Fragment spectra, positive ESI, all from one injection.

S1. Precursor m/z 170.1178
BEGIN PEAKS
- Mz:58.0657, int:9, ion:C3H8N+
- Mz:72.0448, int:48, ion:C3H6NO+ loss of C6H10O
- Mz:72.0811, int:7, ion:C4H10N+ loss of C5H6O2
- Mz:84.9599, int:5
- Mz:88.9528, int:17
- Mz:89.0711, int:5
- Mz:99.0806, int:100, ion:C6H11O+ loss of C3H5NO
- Mz:100.0839, int:7
- Mz:100.1122, int:67, ion:C6H14N+ loss of C3H2O2
- Mz:112.0759, int:8, ion:C6H10NO+ loss of C3H6O
- Mz:125.1077, int:4
- Mz:130.9668, int:12
- Mz:142.1467, int:16
- Mz:148.9773, int:14
- Mz:170.1181, int:5, ion:C9H16NO2+ (precursor)
END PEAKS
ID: Ion C9H16NO2+, likely [M+H]+ of C9H15NO2; structure open. Retention 125 s.
Structure candidates for C9H15NO2 [M+H]+, most likely first: Diacetone acrylamide, C=CC(=O)NC(C)(C)CC(C)=O (0.24); N-prop-2-enoylhexanamide, C=CC(=O)NC(=O)CCCCC (0.05); other (0.71)

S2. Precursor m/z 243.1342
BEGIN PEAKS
- Mz:69.0703, int:10, ion:C5H9+
- Mz:83.0607, int:4, ion:C4H7N2+
- Mz:84.0447, int:18, ion:C4H6NO+
- Mz:97.0652, int:5, ion:C6H9O+
- Mz:101.0712, int:5, ion:C4H9N2O+
- Mz:102.0915, int:9, ion:C5H12NO+
- Mz:114.0917, int:10, ion:C6H12NO+
- Mz:129.0662, int:17, ion:C5H9N2O2+
- Mz:130.0503, int:100, ion:C5H8NO3+
- Mz:131.0536, int:5
- Mz:147.0767, int:14, ion:C5H11N2O3+ loss of C6H8O
END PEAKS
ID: Ion C11H19N2O4+, likely [M+H]+ of C11H18N2O4; structure open. Retention 128 s.

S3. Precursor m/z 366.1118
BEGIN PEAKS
- Mz:90.9768, int:7
- Mz:91.8916, int:4
- Mz:113.0346, int:12, ion:C4H5N2O2+
- Mz:114.0375, int:13, ion:C5H8NS+
- Mz:160.0429, int:100, ion:C6H10NO2S+
- Mz:161.0463, int:5
END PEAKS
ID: Ion C16H20N3O5S+, likely [M+H]+ of C16H19N3O5S; structure open. Retention 146 s.
Structure candidates for C16H19N3O5S [M+H]+, most likely first: amoxicillin diketopiperazine, CC1(C)SC(C2NC(=O)C(c3ccc(O)cc3)NC2=O)NC1C(=O)O (0.18); other (0.82)

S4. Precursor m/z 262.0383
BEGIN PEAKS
- Mz:80.9482, int:15
- Mz:90.9770, int:4
- Mz:97.9235, int:4
- Mz:105.0482, int:4
- Mz:108.0446, int:63, ion:C6H6NO+
- Mz:140.0713, int:16, ion:C7H10NO2+
- Mz:182.0817, int:100, ion:C9H12NO3+ loss of SO3
- Mz:183.0851, int:8
- Mz:186.8963, int:5
- Mz:238.7336, int:5
- Mz:262.0389, int:14, ion:C9H12NO6S+ (precursor)
END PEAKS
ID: Ion C9H12NO6S+, likely [M+H]+ of C9H11NO6S; structure open. Retention 53 s.
Structure candidates for C9H11NO6S [M+H]+, most likely first: (4-acetamido-2-methoxyphenyl) hydrogen sulfate, COc1cc(NC(C)=O)ccc1OS(=O)(=O)O (0.28); COc1ccc(NC(C)=O)cc1OS(=O)(=O)O (in silico) (0.15); other (0.57)

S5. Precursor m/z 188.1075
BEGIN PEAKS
- Mz:58.0656, int:1, ion:C3H8N+
- Mz:62.9823, int:1
- Mz:68.9065, int:1
- Mz:70.0655, int:2, ion:C4H8N+
- Mz:71.0494, int:2, ion:C4H7O+
- Mz:72.0811, int:8, ion:C4H10N+
- Mz:88.0893, int:1
- Mz:88.9530, int:1
- Mz:89.0147, int:1
- Mz:95.0856, int:3, ion:C7H11+ loss of C5H3NO
- Mz:100.1122, int:3
- Mz:111.0808, int:2, ion:C7H11O+ loss of C5H3N
- Mz:116.1073, int:3
- Mz:116.8897, int:1
- Mz:119.8815, int:2
- Mz:128.9421, int:1
- Mz:131.1293, int:1
- Mz:143.1544, int:2
- Mz:144.1389, int:2
- Mz:159.0680, int:22, ion:C10H9NO+•
- Mz:160.0764, int:6, ion:C10H10NO+ loss of C2H4
- Mz:188.1074, int:100, ion:C12H14NO+ (precursor)
END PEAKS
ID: Composition C12H14NO+; not identified further. Retention 225 s.

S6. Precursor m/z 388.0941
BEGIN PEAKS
- Mz:80.9480, int:5
- Mz:122.0602, int:17, ion:C7H8NO+ (*C(N)c1ccc(O)cc1)
- Mz:144.0424, int:23, ion:C7H7NNaO+
- Mz:182.0249, int:100
- Mz:183.0292, int:5
- Mz:212.0323, int:88, ion:C10H7NNaO3+
- Mz:213.0358, int:8
- Mz:229.0584, int:20, ion:C10H10N2NaO3+
- Mz:267.0415, int:7, ion:C9H12N2NaO4S+
- Mz:282.1218, int:4, ion:C14H17N3NaO2+
- Mz:293.0895, int:8, ion:C15H14N2NaO3+ loss of CH5NO2S
- Mz:316.1097, int:4, ion:C14H19N3NaO2S+ loss of C2O3
- Mz:388.0941, int:16, ion:C16H19N3NaO5S+ (precursor)
END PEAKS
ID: C16H19N3O5S, seen as [M+Na]+. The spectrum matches Amoxicillin, CC1(C)SC2C(NC(=O)C(N)c3ccc(O)cc3)C(=O)N2C1C(=O)O (MSI level 2). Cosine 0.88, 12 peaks. Retention 37 s.

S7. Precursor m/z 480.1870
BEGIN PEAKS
- Mz:188.1074, int:100, ion:C12H14NO+
- Mz:189.1108, int:13
- Mz:244.1336, int:4, ion:C15H18NO2+
- Mz:286.1440, int:13, ion:C17H20NO3+
- Mz:304.1547, int:6, ion:C17H22NO4+
END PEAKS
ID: Ion C23H30NO10+, likely [M+H]+ of C23H29NO10; structure open. Retention 198 s.

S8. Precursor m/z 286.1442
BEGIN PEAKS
- Mz:168.0811, int:6, ion:C12H10N+
- Mz:195.1049, int:15, ion:C14H13N+•
- Mz:196.1128, int:12, ion:C14H14N+ loss of C3H6O3
- Mz:198.1282, int:12, ion:C14H16N+ loss of C3H4O3
- Mz:209.1203, int:4
- Mz:211.0993, int:7
- Mz:212.1437, int:25, ion:C15H18N+ loss of C2H2O3
- Mz:213.1473, int:4
- Mz:222.1280, int:100, ion:C16H16N+ loss of CH2O2 + H2O
- Mz:223.1313, int:18
- Mz:224.1436, int:50, ion:C16H18N+ loss of CH2O3
- Mz:225.1470, int:10
- Mz:226.1228, int:60, ion:C15H16NO+ loss of C2H4O2
- Mz:227.1262, int:11
- Mz:240.1385, int:24, ion:C16H18NO+ loss of CH2O2
- Mz:241.1419, int:5
- Mz:258.1491, int:18, ion:C16H20NO2+ loss of CO
- Mz:268.1335, int:17, ion:C17H18NO2+ loss of H2O
- Mz:286.1440, int:28, ion:C17H20NO3+ (precursor)
END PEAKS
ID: Ion C17H20NO3+, likely [M+H]+ of C17H19NO3; structure open. Class: Indoles and derivatives. Retention 216 s.

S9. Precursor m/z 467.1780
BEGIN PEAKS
- Mz:67.0963, int:6
- Mz:84.0447, int:13, ion:C4H6NO+
- Mz:88.0395, int:40, ion:C3H6NO2+
- Mz:110.8642, int:8
- Mz:120.0811, int:100, ion:C8H10N+
- Mz:121.0847, int:9
- Mz:130.8871, int:6
- Mz:141.0666, int:12, ion:C6H9N2O2+
- Mz:166.0865, int:62, ion:C9H12NO2+
- Mz:169.0614, int:12, ion:C7H9N2O3+
- Mz:235.1092, int:10, ion:C12H15N2O3+
- Mz:242.8442, int:7
- Mz:246.0758, int:10, ion:C13H12NO4+
- Mz:268.9722, int:8
- Mz:281.1145, int:19, ion:C13H17N2O5+
- Mz:302.0992, int:9, ion:C11H16N3O7+
- Mz:311.2667, int:7
- Mz:353.6635, int:8
END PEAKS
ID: Ion C20H27N4O9+, likely [M+H]+ of C20H26N4O9; structure open. Retention 100 s.
Structure candidates for C20H26N4O9 [M+H]+, most likely first: NC(CCC(=O)O)C(=O)NCC(=O)NC(CC(=O)O)C(=O)NC(Cc1ccccc1)C(=O)O (in silico) (0.20); other (0.80)

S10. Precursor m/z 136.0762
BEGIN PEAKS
- Mz:55.9350, int:5
- Mz:91.0543, int:100, ion:C7H7+ loss of CH3NO
- Mz:92.0577, int:11
- Mz:95.0857, int:4
- Mz:128.9512, int:6
- Mz:136.0762, int:32, ion:C8H10NO+ (precursor)
END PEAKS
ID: Composition C8H10NO+; not identified further. Retention 115 s.

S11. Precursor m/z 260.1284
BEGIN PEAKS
- Mz:57.0340, int:7, ion:C3H5O+
- Mz:176.0710, int:18, ion:C10H10NO2+ loss of C5H8O
- Mz:204.1024, int:67, ion:C12H14NO2+ loss of C3H4O
- Mz:205.1056, int:9
- Mz:232.0971, int:95, ion:C13H14NO3+ loss of C2H4
- Mz:233.1005, int:14
- Mz:242.1176, int:4, ion:C15H16NO2+ loss of H2O
- Mz:260.1284, int:100, ion:C15H18NO3+ (precursor)
END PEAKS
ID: Ion C15H18NO3+, likely [M+H]+ of C15H17NO3; structure open. Retention 223 s.

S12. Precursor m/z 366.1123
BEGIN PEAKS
- Mz:70.0655, int:10, ion:C4H8N+
- Mz:114.0011, int:100, ion:C4H4NOS+
- Mz:115.0044, int:4
- Mz:134.0604, int:15, ion:C8H8NO+
- Mz:160.0429, int:11, ion:C6H10NO2S+
- Mz:165.0661, int:5, ion:C8H9N2O2+ (*NC(=O)C(N)c1ccc(O)cc1)
- Mz:180.0481, int:5, ion:C9H10NOS+
- Mz:190.0503, int:4, ion:C10H8NO3+
- Mz:208.0431, int:15, ion:C10H10NO2S+
- Mz:211.0718, int:6, ion:C9H11N2O4+
END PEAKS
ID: Amoxicillin, C16H19N3O5S, [M+H]+, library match (level 2). SMILES CC1(C)SC2C(NC(=O)C(N)c3ccc(O)cc3)C(=O)N2C1C(=O)O. Retention 38 s.

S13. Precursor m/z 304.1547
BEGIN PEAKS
- Mz:159.0680, int:5
- Mz:188.1074, int:100, ion:C12H14NO+
- Mz:189.1107, int:13
- Mz:226.1229, int:6, ion:C15H16NO+ loss of C2H6O3
- Mz:244.1334, int:7, ion:C15H18NO2+ loss of C2H4O2
- Mz:286.1440, int:10, ion:C17H20NO3+ loss of H2O
END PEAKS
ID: Ion C17H22NO4+, likely [M+H]+ of C17H21NO4; structure open. Class: Indoles and derivatives. Retention 223 s.
Structure candidates for C17H21NO4 [M+H]+, most likely first: CCc1cc(O)cc2c3c([nH]c12)C(CC)(CC(=O)O)OCC3 (0.17); CCOC(=O)CC1OCCc2c1[nH]c1c(CC)cc(O)cc21 (0.05); CCc1c(O)ccc2c3c([nH]c12)C(CC)(CC(=O)O)OCC3 (0.04); other (0.74)

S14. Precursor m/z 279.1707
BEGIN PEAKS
- Mz:80.9481, int:12
- Mz:82.9451, int:5
- Mz:86.0966, int:21, ion:C5H12N+
- Mz:120.0810, int:100, ion:C8H10N+
- Mz:121.0843, int:9
- Mz:132.1022, int:4, ion:C6H14NO2+
- Mz:144.0657, int:5, ion:C6H10NO3+
- Mz:204.0442, int:4
END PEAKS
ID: Ion C15H23N2O3+, likely [M+H]+ of C15H22N2O3; structure open. Retention 158 s.

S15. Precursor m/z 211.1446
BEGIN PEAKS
- Mz:70.0655, int:83, ion:C4H8N+
- Mz:72.0812, int:9, ion:C4H10N+
- Mz:72.9895, int:6
- Mz:80.9481, int:33
- Mz:82.9452, int:14
- Mz:83.0219, int:9
- Mz:86.0966, int:8, ion:C5H12N+
- Mz:88.9528, int:6
- Mz:91.8898, int:9
- Mz:91.8924, int:10
- Mz:96.0811, int:9, ion:C6H10N+
- Mz:109.0651, int:9, ion:C7H9O+
- Mz:111.9797, int:5
- Mz:125.1080, int:6, ion:C7H13N2+ loss of C4H6O2
- Mz:126.1281, int:9, ion:C8H16N+ loss of C3H3NO2
- Mz:128.0433, int:6
- Mz:129.0962, int:7
- Mz:133.1019, int:8, ion:C10H13+ loss of CH6N2O2
- Mz:141.1390, int:9, ion:C8H17N2+ loss of C3H2O2
- Mz:151.0760, int:7, ion:C9H11O2+ loss of C2H8N2
- Mz:154.0105, int:6
- Mz:154.9929, int:6
- Mz:155.1808, int:6
- Mz:167.1547, int:14, ion:C10H19N2+ loss of CO2
- Mz:172.0365, int:6
- Mz:183.1503, int:12, ion:C10H19N2O+ loss of CO
- Mz:211.1445, int:100, ion:C11H19N2O2+ (precursor)
END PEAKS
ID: Composition C11H19N2O2+; not identified further. Retention 151 s.
Structure candidates, most likely first: Cyclo(proline-leucine), CC(C)CC1NC(=O)C2CCCN2C1=O as [M+H]+ (0.26); Pro-ile, CCC(C)C(NC(=O)C1CCCN1)C(=O)O as [M+H-H2O]+ (0.15); other (0.59)

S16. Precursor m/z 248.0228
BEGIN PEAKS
- Mz:72.0813, int:6
- Mz:108.0446, int:13, ion:C6H6NO+
- Mz:110.0604, int:4, ion:C6H8NO+
- Mz:126.0553, int:29, ion:C6H8NO2+
- Mz:152.0709, int:100, ion:C8H10NO2+ loss of O4S
- Mz:168.0659, int:83, ion:C8H10NO3+ loss of SO3
- Mz:169.0694, int:7
- Mz:222.0450, int:5
- Mz:224.9281, int:5
- Mz:232.0277, int:80
- Mz:248.0226, int:15, ion:C8H10NO6S+ (precursor)
END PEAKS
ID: Best ion formula, uncertain: C8H10NO6S+. Retention 35 s.
Structure candidates for C8H9NO6S [M+H]+, most likely first: (5-acetamido-2-hydroxyphenyl) hydrogen sulfate, CC(=O)Nc1ccc(O)c(OS(=O)(=O)O)c1 (0.17); CC(=O)Nc1ccc(OS(=O)(=O)O)c(O)c1 (in silico) (0.08); 4-(acetylamino)-3-hydroxyphenyl hydrogen sulfate, CC(=O)Nc1ccc(OS(=O)(=O)O)cc1O (0.05); other (0.70)

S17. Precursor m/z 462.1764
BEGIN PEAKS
- Mz:170.0967, int:100, ion:C12H12N+
- Mz:171.1000, int:14
- Mz:222.1280, int:22, ion:C16H16N+
- Mz:224.1436, int:11, ion:C16H18N+
- Mz:226.1229, int:37, ion:C15H16NO+
- Mz:227.1264, int:5
- Mz:240.1386, int:4, ion:C16H18NO+
- Mz:242.1539, int:10, ion:C16H20NO+
- Mz:258.1492, int:4, ion:C16H20NO2+
- Mz:268.1335, int:11, ion:C17H18NO2+
- Mz:286.1440, int:40, ion:C17H20NO3+
- Mz:287.1471, int:8
END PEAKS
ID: Ion C23H28NO9+, likely [M+H]+ of C23H27NO9; structure open. Retention 205 s.

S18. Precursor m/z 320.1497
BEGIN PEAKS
- Mz:176.0709, int:10, ion:C10H10NO2+
- Mz:204.1024, int:100, ion:C12H14NO2+
- Mz:205.1057, int:13
- Mz:232.0970, int:4, ion:C13H14NO3+ loss of C4H8O2
- Mz:260.1284, int:30, ion:C15H18NO3+ loss of C2H4O2
- Mz:261.1320, int:6
END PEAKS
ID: Ion C17H22NO5+, likely [M+H]+ of C17H21NO5; structure open. Retention 211 s.

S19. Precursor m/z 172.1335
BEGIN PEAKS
- Mz:58.0657, int:22, ion:C3H8N+
- Mz:71.0496, int:4, ion:C4H7O+
- Mz:72.0811, int:6, ion:C4H10N+
- Mz:74.0604, int:75, ion:C3H8NO+ loss of C6H10O
- Mz:84.9599, int:5
- Mz:99.0806, int:100, ion:C6H11O+ loss of C3H7NO
- Mz:100.0841, int:6
- Mz:100.1123, int:54, ion:C6H14N+ loss of C3H4O2
- Mz:101.1159, int:5
- Mz:114.0918, int:7, ion:C6H12NO+ loss of C3H6O
- Mz:128.1435, int:7, ion:C8H18N+ loss of CO2
- Mz:130.9668, int:13
- Mz:142.1469, int:11
- Mz:148.9774, int:17
- Mz:172.1334, int:5, ion:C9H18NO2+ (precursor)
END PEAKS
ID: Composition C9H18NO2+; not identified further. May be an in-source fragment. Retention 131 s.

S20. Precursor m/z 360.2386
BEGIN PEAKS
- Mz:62.0605, int:4, ion:C2H8NO+
- Mz:81.0701, int:6, ion:C6H9+
- Mz:84.0809, int:5, ion:C5H10N+
- Mz:102.0914, int:34, ion:C5H12NO+
- Mz:106.0865, int:5, ion:C4H12NO2+
- Mz:123.1170, int:27, ion:C9H15+
- Mz:146.1179, int:100, ion:C7H16NO2+
- Mz:159.0653, int:9, ion:C7H11O4+
- Mz:192.2162, int:4
- Mz:196.9498, int:5
- Mz:240.1300, int:5
- Mz:314.8842, int:4
- Mz:360.2385, int:63, ion:C18H34NO6+ (precursor)
END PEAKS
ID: Ion C18H34NO6+, likely [M+H]+ of C18H33NO6; structure open. Retention 145 s.
Structure candidates for C18H33NO6 [M+H]+, most likely first: COC(=O)CCC(=O)OC1CC(C)(C)N(OCC(C)(C)O)C(C)(C)C1 (0.04); CC(C)(O)CON1C(C)(C)CC(OC(=O)CCCC(=O)O)CC1(C)C (0.03); CC1(C)CC(O)CC(C)(C)N1CCOCCOC(=O)CCCC(=O)O (in silico) (0.03); other (0.90)

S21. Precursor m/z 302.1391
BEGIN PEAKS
- Mz:160.0759, int:5, ion:C10H10NO+
- Mz:188.1074, int:100, ion:C12H14NO+
- Mz:204.1027, int:9, ion:C12H14NO2+ loss of C5H6O2
- Mz:232.0969, int:12, ion:C13H14NO3+ loss of C4H6O
- Mz:242.1179, int:4, ion:C15H16NO2+ loss of C2H4O2
- Mz:243.1259, int:4
- Mz:244.1336, int:9, ion:C15H18NO2+ loss of C2H2O2
- Mz:260.1284, int:50, ion:C15H18NO3+ loss of C2H2O
- Mz:261.1319, int:11
- Mz:274.1074, int:6, ion:C15H16NO4+ loss of C2H4
- Mz:302.1389, int:6, ion:C17H20NO4+ (precursor)
END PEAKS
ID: Composition C17H20NO4+; not identified further. Retention 213 s.

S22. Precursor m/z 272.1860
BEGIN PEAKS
- Mz:58.0656, int:84, ion:C3H8N+
- Mz:59.0689, int:4
- Mz:81.0701, int:9, ion:C6H9+
- Mz:84.0809, int:7, ion:C5H10N+
- Mz:84.9599, int:6
- Mz:90.9768, int:13
- Mz:115.0393, int:5, ion:C5H7O3+
- Mz:123.1170, int:26, ion:C9H15+
- Mz:140.1434, int:9, ion:C9H18N+
- Mz:174.9006, int:4
- Mz:192.9111, int:4
- Mz:232.9285, int:4
- Mz:248.9005, int:6
- Mz:272.1859, int:100, ion:C14H26NO4+ (precursor)
END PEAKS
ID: Ion C14H26NO4+, likely [M+H]+ of C14H25NO4; structure open. Retention 135 s.
Structure candidates for C14H25NO4 [M+H]+, most likely first: COC(=O)CCC(=O)OC1CC(C)(C)NC(C)(C)C1 (0.25); CC1(C)CC(OC(=O)CCCC(=O)O)CC(C)(C)N1 (0.23); CC(CC(=O)OC1CC(C)(C)NC(C)(C)C1)C(=O)O (0.04); other (0.48)

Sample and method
Species: Homo sapiens
Instrument: Q Exactive
Study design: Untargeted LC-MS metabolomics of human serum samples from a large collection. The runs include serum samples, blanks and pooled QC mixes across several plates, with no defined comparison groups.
Material: serum
Study: U19 T1000 Serum Untargeted Metabolomics
